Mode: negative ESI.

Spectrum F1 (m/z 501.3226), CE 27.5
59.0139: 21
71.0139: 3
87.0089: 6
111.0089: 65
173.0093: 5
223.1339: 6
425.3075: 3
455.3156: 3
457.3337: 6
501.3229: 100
Ion formula C30H45O6-; adduct and structure open.
Peak assignments: 59.0139: C2H3O2- | 71.0139: C3H3O2- | 87.0089: C3H3O3- | 111.0089: C5H3O3- | 173.0093: C6H5O6- | 223.1339: C13H19O3- | 425.3075: C28H41O3- | 455.3156: C29H43O4- | 457.3337: C29H45O4- | 501.3229: C30H45O6- (precursor)

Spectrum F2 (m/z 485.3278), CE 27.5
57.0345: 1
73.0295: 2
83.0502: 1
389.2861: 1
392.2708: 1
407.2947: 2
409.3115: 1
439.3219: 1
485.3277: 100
Ion formula C30H45O5-; adduct and structure open.
Peak assignments: 57.0345: C3H5O- | 73.0295: C3H5O2- | 83.0502: C5H7O- | 389.2861: C28H37O- | 407.2947: C28H39O2- | 409.3115: C28H41O2- | 439.3219: C29H43O3- | 485.3277: C30H45O5- (precursor)

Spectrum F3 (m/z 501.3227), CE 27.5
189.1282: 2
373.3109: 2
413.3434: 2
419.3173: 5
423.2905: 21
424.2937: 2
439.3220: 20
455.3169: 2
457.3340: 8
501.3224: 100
Ion formula C30H45O6-; adduct and structure open.
Peak assignments: 189.1282: C13H17O- | 373.3109: C25H41O2- | 413.3434: C28H45O2- | 419.3173: C26H43O4- | 423.2905: C28H39O3- | 439.3220: C29H43O3- | 455.3169: C29H43O4- | 457.3340: C29H45O4- | 501.3224: C30H45O6- (precursor)

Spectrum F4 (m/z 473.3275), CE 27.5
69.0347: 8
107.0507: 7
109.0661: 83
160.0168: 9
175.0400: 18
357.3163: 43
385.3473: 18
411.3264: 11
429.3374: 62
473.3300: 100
C29H45O5-; most likely C29H46O5 as [M-H]-. No structure assigned.
Peak assignments: 69.0347: C4H5O- | 107.0507: C7H7O- | 109.0661: C7H9O- | 175.0400: C10H7O3- | 357.3163: C25H41O- | 385.3473: C27H45O- | 411.3264: C28H43O2- | 429.3374: C28H45O3- | 473.3300: C29H45O5- (precursor)

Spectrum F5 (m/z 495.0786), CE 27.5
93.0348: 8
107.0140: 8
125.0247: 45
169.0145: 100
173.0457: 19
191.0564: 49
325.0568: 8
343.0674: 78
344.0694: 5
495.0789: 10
[M-H]-, C21H20O14, O=C(OC1CC(O)(C(=O)O)CC(O)C1OC(=O)c1cc(O)c(O)c(O)c1)c1cc(O)c(O)c(O)c1, 3,4-di-O-galloylquinic acid [level 2].
Peak assignments: 93.0348: C6H5O- | 125.0247: C6H5O3- from *c1cc(O)c(O)c(O)c1 | 169.0145: C7H5O5- gallate | 173.0457: C7H9O5- | 191.0564: C7H11O6- quinate | 325.0568: C14H13O9- | 343.0674: C14H15O10- | 495.0789: C21H19O14- (precursor)

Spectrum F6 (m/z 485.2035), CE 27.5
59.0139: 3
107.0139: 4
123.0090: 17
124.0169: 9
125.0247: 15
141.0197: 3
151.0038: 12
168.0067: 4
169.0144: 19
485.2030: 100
C23H33O11-; most likely C23H34O11 as [M-H]-. No structure assigned.
Peak assignments: 59.0139: C2H3O2- | 124.0169: C6H4O3-• | 125.0247: C6H5O3- | 141.0197: C6H5O4- | 168.0067: C7H4O5-• | 169.0144: C7H5O5- | 485.2030: C23H33O11- (precursor)

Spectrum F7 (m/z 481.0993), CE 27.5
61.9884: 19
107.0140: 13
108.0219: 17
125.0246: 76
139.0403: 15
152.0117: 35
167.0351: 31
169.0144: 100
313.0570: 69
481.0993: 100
Ion formula C21H21O13-; adduct and structure open.
Peak assignments: 108.0219: C6H4O2-• | 125.0246: C6H5O3- | 139.0403: C7H7O3- | 152.0117: C7H4O4-• | 167.0351: C8H7O4- | 169.0144: C7H5O5- | 313.0570: C13H13O9- | 481.0993: C21H21O13- (precursor)

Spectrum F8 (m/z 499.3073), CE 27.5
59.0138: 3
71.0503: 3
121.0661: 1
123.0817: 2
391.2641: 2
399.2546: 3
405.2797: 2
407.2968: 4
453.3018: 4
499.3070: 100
Ion formula C30H43O6-; adduct and structure open.
Peak assignments: 59.0138: C2H3O2- | 71.0503: C4H7O- | 121.0661: C8H9O- | 123.0817: C8H11O- | 391.2641: C27H35O2- | 399.2546: C25H35O4- | 405.2797: C28H37O2- | 407.2968: C28H39O2- | 453.3018: C29H41O4- | 499.3070: C30H43O6- (precursor)

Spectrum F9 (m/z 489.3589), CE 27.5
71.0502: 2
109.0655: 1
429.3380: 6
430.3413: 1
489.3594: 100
Ion formula C30H49O5-; adduct and structure open.
Peak assignments: 71.0502: C4H7O- | 109.0655: C7H9O- | 429.3380: C28H45O3- | 489.3594: C30H49O5- (precursor)

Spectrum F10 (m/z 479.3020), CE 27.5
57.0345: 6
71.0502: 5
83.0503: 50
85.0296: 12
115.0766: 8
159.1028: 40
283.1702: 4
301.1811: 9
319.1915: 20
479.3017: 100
Ion formula C27H43O7-; adduct and structure open. Class: Steroids and steroid derivatives.
Peak assignments: 57.0345: C3H5O- | 71.0502: C4H7O- | 83.0503: C5H7O- | 85.0296: C4H5O2- | 115.0766: C6H11O2- | 159.1028: C8H15O3- | 301.1811: C19H25O3- | 319.1915: C19H27O4- | 479.3017: C27H43O7- (precursor)

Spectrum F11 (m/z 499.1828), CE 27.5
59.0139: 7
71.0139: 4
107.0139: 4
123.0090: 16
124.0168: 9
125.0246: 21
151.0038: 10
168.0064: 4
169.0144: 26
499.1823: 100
Ion formula C23H31O12-; adduct and structure open.
Peak assignments: 59.0139: C2H3O2- | 71.0139: C3H3O2- | 124.0168: C6H4O3-• | 125.0246: C6H5O3- | 168.0064: C7H4O5-• | 169.0144: C7H5O5- | 499.1823: C23H31O12- (precursor)

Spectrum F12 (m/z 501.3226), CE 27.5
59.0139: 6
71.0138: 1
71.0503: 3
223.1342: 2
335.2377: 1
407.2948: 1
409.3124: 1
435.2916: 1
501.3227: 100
Ion formula C30H45O6-; adduct and structure open.
Peak assignments: 59.0139: C2H3O2- | 71.0138: C3H3O2- | 71.0503: C4H7O- | 223.1342: C13H19O3- | 335.2377: C24H31O- | 407.2948: C28H39O2- | 409.3124: C28H41O2- | 435.2916: C29H39O3- | 501.3227: C30H45O6- (precursor)

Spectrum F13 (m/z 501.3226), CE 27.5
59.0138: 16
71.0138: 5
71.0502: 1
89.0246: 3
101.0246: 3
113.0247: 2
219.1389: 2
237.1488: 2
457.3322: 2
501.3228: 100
Ion formula C30H45O6-; adduct and structure open.
Peak assignments: 59.0138: C2H3O2- | 71.0138: C3H3O2- | 71.0502: C4H7O- | 89.0246: C3H5O3- | 101.0246: C4H5O3- | 113.0247: C5H5O3- | 219.1389: C14H19O2- | 457.3322: C29H45O4- | 501.3228: C30H45O6- (precursor)

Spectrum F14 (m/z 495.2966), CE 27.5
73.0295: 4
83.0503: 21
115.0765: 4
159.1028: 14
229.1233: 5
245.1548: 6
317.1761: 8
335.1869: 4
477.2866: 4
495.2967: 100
C27H43O8-; most likely C27H44O8 as [M-H]-. No structure assigned.
Peak assignments: 73.0295: C3H5O2- | 83.0503: C5H7O- | 115.0765: C6H11O2- | 159.1028: C8H15O3- | 229.1233: C15H17O2- | 245.1548: C16H21O2- | 317.1761: C19H25O4- | 335.1869: C19H27O5- | 477.2866: C27H41O7- | 495.2967: C27H43O8- (precursor)

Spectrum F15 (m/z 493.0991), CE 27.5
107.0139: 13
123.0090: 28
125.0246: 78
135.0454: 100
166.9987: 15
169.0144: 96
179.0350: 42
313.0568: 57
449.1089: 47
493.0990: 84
Ion formula C22H21O13-; adduct and structure open.
Peak assignments: 125.0246: C6H5O3- | 135.0454: C8H7O2- | 169.0144: C7H5O5- | 179.0350: C9H7O4- | 313.0568: C13H13O9- | 449.1089: C21H21O11- | 493.0990: C22H21O13- (precursor)

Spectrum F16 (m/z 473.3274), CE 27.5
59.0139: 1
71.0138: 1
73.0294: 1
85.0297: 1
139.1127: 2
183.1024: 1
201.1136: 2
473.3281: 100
C29H45O5-; most likely C29H46O5 as [M-H]-. No structure assigned.
Structure candidates, most likely first: 0.06 CC12CCC3C(CCC4CC(OC(=O)CCCCCCCCC(=O)O)CCC43C)C1CCC2=O as [M-H]- (in silico) | 0.06 C=C(CCC(C)(O)C1CCC2C3CCC4CC(=O)C=CC4(C)C3CCC21CO)C(C)C as [M+HCOO]- | 0.05 CC(=CC(C)(O)C1CCC2C3C(=O)CC4CCC=CC4(C)C3C(O)CC21C)CC(C)C as [M+HCOO]- | 0.83 not listed
Peak assignments: 59.0139: C2H3O2- | 71.0138: C3H3O2- | 73.0294: C3H5O2- | 85.0297: C4H5O2- | 139.1127: C9H15O- | 183.1024: C10H15O3- | 201.1136: C10H17O4- | 473.3281: C29H45O5- (precursor)

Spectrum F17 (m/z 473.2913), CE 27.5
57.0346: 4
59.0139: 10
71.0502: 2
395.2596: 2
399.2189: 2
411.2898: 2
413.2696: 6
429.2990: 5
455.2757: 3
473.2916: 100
Ion formula C28H41O6-; adduct and structure open.
Peak assignments: 57.0346: C3H5O- | 59.0139: C2H3O2- | 71.0502: C4H7O- | 395.2596: C26H35O3- | 399.2189: C24H31O5- | 411.2898: C27H39O3- | 413.2696: C26H37O4- | 473.2916: C28H41O6- (precursor)

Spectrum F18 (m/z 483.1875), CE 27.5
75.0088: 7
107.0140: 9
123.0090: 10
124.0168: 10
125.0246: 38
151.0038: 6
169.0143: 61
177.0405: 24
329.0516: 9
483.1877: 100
C23H31O11-; most likely C23H32O11 as [M-H]-. No structure assigned.
Structure candidates for C23H32O11 [M-H]-, most likely first: 0.10 CC(C)(O)C1CC=C(COC2OC(COC(=O)c3cc(O)c(O)c(O)c3)C(O)C(O)C2O)CC1 | 0.06 CC1(C)OC2(C)CCC1CC2OC1OC(COC(=O)c2cc(O)c(O)c(O)c2)C(O)C(O)C1O | 0.84 not listed
Peak assignments: 75.0088: C2H3O3- | 124.0168: C6H4O3-• | 125.0246: C6H5O3- | 169.0143: C7H5O5- | 177.0405: C6H9O6- | 329.0516: C13H13O10- | 483.1877: C23H31O11- (precursor)

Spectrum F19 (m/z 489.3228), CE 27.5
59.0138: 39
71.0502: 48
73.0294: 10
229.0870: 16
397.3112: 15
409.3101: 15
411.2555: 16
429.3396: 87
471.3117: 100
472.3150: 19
C29H45O6-; most likely C29H46O6 as [M-H]-. No structure assigned.
Structure candidates for C29H46O6 [M-H]-, most likely first: 0.14 CC1CCC2(C(=O)O)CCC3C(=CCC4C3(C)CCC3C(C)(CO)C(O)C(O)CC43C)C2C1(C)O | 0.05 CC1CCC2(C(=O)O)CCC3(C)C(=CCC4C5(C)CCC(O)C(O)(CO)C5CCC43C)C2C1(C)O (in silico) | 0.81 not listed
Peak assignments: 59.0138: C2H3O2- | 71.0502: C4H7O- | 73.0294: C3H5O2- | 229.0870: C14H13O3- | 397.3112: C27H41O2- | 409.3101: C28H41O2- | 411.2555: C26H35O4- | 471.3117: C29H43O5-

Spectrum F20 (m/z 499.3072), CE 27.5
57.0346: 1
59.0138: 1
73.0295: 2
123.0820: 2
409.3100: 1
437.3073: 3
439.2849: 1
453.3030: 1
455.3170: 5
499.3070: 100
Ion formula C30H43O6-; adduct and structure open.
Peak assignments: 57.0346: C3H5O- | 59.0138: C2H3O2- | 73.0295: C3H5O2- | 123.0820: C8H11O- | 437.3073: C29H41O3- | 439.2849: C28H39O4- | 453.3030: C29H41O4- | 455.3170: C29H43O4- | 499.3070: C30H43O6- (precursor)

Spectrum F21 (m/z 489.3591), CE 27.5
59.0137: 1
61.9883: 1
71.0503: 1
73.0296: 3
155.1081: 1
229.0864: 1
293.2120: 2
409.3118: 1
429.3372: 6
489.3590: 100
Best ion formula, uncertain: C30H49O5-.
Peak assignments: 59.0137: C2H3O2- | 71.0503: C4H7O- | 73.0296: C3H5O2- | 155.1081: C9H15O2- | 229.0864: C14H13O3- | 293.2120: C18H29O3- | 409.3118: C28H41O2- | 429.3372: C28H45O3- | 489.3590: C30H49O5- (precursor)

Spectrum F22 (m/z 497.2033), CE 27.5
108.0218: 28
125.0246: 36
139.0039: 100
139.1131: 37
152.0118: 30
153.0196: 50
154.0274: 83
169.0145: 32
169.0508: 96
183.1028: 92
Ion formula C24H33O11-; adduct and structure open.
Peak assignments: 108.0218: C6H4O2-• | 125.0246: C6H5O3- | 139.1131: C9H15O- | 152.0118: C7H4O4-• | 153.0196: C7H5O4- | 154.0274: C7H6O4-• | 169.0145: C7H5O5- | 169.0508: C8H9O4- | 183.1028: C10H15O3-

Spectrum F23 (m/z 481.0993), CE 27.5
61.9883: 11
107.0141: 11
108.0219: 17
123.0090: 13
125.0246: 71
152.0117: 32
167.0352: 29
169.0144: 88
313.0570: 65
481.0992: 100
Ion formula C21H21O13-; adduct and structure open.
Peak assignments: 108.0219: C6H4O2-• | 125.0246: C6H5O3- | 152.0117: C7H4O4-• | 167.0352: C8H7O4- | 169.0144: C7H5O5- | 313.0570: C13H13O9- | 481.0992: C21H21O13- (precursor)

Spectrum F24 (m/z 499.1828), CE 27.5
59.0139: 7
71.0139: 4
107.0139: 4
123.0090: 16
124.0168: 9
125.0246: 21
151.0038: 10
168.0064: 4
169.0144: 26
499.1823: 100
Ion formula C23H31O12-; adduct and structure open.
Peak assignments: 59.0139: C2H3O2- | 71.0139: C3H3O2- | 124.0168: C6H4O3-• | 125.0246: C6H5O3- | 168.0064: C7H4O5-• | 169.0144: C7H5O5- | 499.1823: C23H31O12- (precursor)

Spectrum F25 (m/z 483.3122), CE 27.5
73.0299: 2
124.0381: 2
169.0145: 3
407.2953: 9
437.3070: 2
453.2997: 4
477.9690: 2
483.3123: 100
Ion formula C30H43O5-; adduct and structure open.
Peak assignments: 73.0299: C3H5O2- | 169.0145: C7H5O5- | 407.2953: C28H39O2- | 437.3070: C29H41O3- | 483.3123: C30H43O5- (precursor)

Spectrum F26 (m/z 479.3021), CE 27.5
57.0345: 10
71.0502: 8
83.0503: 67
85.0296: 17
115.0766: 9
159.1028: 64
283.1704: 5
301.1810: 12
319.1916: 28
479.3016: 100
Ion formula C27H43O7-; adduct and structure open. Class: Steroids and steroid derivatives.
Peak assignments: 57.0345: C3H5O- | 71.0502: C4H7O- | 83.0503: C5H7O- | 85.0296: C4H5O2- | 115.0766: C6H11O2- | 159.1028: C8H15O3- | 301.1810: C19H25O3- | 319.1916: C19H27O4- | 479.3016: C27H43O7- (precursor)

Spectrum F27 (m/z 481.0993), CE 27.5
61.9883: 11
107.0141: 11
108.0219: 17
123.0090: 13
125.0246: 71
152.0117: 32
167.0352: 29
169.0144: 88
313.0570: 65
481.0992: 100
Ion formula C21H21O13-; adduct and structure open.
Peak assignments: 108.0219: C6H4O2-• | 125.0246: C6H5O3- | 152.0117: C7H4O4-• | 167.0352: C8H7O4- | 169.0144: C7H5O5- | 313.0570: C13H13O9- | 481.0992: C21H21O13- (precursor)

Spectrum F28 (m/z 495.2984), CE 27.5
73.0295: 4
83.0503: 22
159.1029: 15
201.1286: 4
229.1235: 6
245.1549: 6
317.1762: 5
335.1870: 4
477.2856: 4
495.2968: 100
C27H43O8-; most likely C27H44O8 as [M-H]-. No structure assigned.
Peak assignments: 73.0295: C3H5O2- | 83.0503: C5H7O- | 159.1029: C8H15O3- | 201.1286: C14H17O- | 229.1235: C15H17O2- | 245.1549: C16H21O2- | 317.1762: C19H25O4- | 335.1870: C19H27O5- | 477.2856: C27H41O7- | 495.2968: C27H43O8- (precursor)

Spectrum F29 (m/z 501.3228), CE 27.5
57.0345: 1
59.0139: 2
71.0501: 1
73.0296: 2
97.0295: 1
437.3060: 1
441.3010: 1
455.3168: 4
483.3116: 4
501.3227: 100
Ion formula C30H45O6-; adduct and structure open.
Peak assignments: 57.0345: C3H5O- | 59.0139: C2H3O2- | 71.0501: C4H7O- | 73.0296: C3H5O2- | 97.0295: C5H5O2- | 437.3060: C29H41O3- | 441.3010: C28H41O4- | 455.3168: C29H43O4- | 483.3116: C30H43O5- | 501.3227: C30H45O6- (precursor)

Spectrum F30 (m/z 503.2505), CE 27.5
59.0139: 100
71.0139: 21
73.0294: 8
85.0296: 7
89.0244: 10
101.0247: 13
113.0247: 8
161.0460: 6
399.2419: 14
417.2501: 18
C24H39O11-; most likely C24H40O11 as [M-H]-. No structure assigned.
Peak assignments: 59.0139: C2H3O2- | 71.0139: C3H3O2- | 73.0294: C3H5O2- | 85.0296: C4H5O2- | 89.0244: C3H5O3- | 101.0247: C4H5O3- | 113.0247: C5H5O3- | 161.0460: C6H9O5- | 417.2501: C21H37O8-

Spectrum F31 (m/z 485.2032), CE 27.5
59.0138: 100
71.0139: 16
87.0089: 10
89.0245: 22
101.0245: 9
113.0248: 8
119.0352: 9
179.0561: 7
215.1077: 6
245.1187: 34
C23H33O11-; most likely C23H34O11 as [M-H]-. No structure assigned.
Peak assignments: 59.0138: C2H3O2- | 71.0139: C3H3O2- | 87.0089: C3H3O3- | 89.0245: C3H5O3- | 101.0245: C4H5O3- | 113.0248: C5H5O3- | 119.0352: C4H7O4- | 179.0561: C6H11O6- | 215.1077: C14H15O2- | 245.1187: C15H17O3-

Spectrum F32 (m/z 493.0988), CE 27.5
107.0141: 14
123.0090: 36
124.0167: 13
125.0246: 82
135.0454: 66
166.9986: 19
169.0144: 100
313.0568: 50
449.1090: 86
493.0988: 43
C22H21O13-; most likely C22H22O13 as [M-H]-. No structure assigned.
Peak assignments: 124.0167: C6H4O3-• | 125.0246: C6H5O3- | 135.0454: C8H7O2- | 169.0144: C7H5O5- | 313.0568: C13H13O9- | 449.1090: C21H21O11- | 493.0988: C22H21O13- (precursor)

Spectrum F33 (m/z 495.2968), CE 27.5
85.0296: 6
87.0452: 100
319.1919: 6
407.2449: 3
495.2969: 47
C27H43O8-; most likely C27H44O8 as [M-H]-. No structure assigned.
Peak assignments: 85.0296: C4H5O2- | 87.0452: C4H7O2- | 319.1919: C19H27O4- | 495.2969: C27H43O8- (precursor)

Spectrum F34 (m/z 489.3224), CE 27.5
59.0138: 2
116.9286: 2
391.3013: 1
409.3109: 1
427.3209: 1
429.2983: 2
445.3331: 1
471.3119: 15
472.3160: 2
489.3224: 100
Ion formula C29H45O6-; adduct and structure open.
Peak assignments: 59.0138: C2H3O2- | 391.3013: C28H39O- | 409.3109: C28H41O2- | 427.3209: C28H43O3- | 445.3331: C28H45O4- | 471.3119: C29H43O5- | 489.3224: C29H45O6- (precursor)

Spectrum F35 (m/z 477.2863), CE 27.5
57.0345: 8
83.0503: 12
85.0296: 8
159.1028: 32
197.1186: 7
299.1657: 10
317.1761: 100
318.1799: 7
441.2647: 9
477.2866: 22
Ion formula C27H41O7-; adduct and structure open.
Peak assignments: 57.0345: C3H5O- | 83.0503: C5H7O- | 85.0296: C4H5O2- | 159.1028: C8H15O3- | 197.1186: C11H17O3- | 299.1657: C19H23O3- | 317.1761: C19H25O4- | 441.2647: C27H37O5- | 477.2866: C27H41O7- (precursor)

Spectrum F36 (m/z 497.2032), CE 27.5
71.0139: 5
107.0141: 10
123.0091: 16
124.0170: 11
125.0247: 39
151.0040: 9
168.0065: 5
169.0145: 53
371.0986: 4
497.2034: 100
C24H33O11-; most likely C24H34O11 as [M-H]-. No structure assigned.
Peak assignments: 71.0139: C3H3O2- | 124.0170: C6H4O3-• | 125.0247: C6H5O3- | 169.0145: C7H5O5- | 371.0986: C16H19O10- | 497.2034: C24H33O11- (precursor)

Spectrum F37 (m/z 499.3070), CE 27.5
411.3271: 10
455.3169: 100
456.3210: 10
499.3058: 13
Ion formula C30H43O6-; adduct and structure open.
Peak assignments: 411.3271: C28H43O2- | 455.3169: C29H43O4- | 499.3058: C30H43O6- (precursor)

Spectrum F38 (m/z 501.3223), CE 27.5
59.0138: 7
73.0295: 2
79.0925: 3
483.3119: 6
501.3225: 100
Ion formula C30H45O6-; adduct and structure open.
Peak assignments: 59.0138: C2H3O2- | 73.0295: C3H5O2- | 483.3119: C30H43O5- | 501.3225: C30H45O6- (precursor)

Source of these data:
Study organism: Stachyurus yunnanensis
MS platform: Q Exactive
Project: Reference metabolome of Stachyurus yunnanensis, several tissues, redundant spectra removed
